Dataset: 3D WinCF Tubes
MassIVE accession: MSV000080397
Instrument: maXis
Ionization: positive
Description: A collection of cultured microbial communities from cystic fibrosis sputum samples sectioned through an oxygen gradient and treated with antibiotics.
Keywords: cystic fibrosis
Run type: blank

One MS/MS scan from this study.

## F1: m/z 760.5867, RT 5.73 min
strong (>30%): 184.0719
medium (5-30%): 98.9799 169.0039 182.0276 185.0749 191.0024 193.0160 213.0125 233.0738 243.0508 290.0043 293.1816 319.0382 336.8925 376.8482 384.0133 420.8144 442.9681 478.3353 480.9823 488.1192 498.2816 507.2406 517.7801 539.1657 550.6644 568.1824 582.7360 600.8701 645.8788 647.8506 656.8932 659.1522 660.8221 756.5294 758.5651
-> Level 3: PC 34:1 | C42H82NO8P | [M+H]+.
Peaks: 169.0039 C7H6O3P+
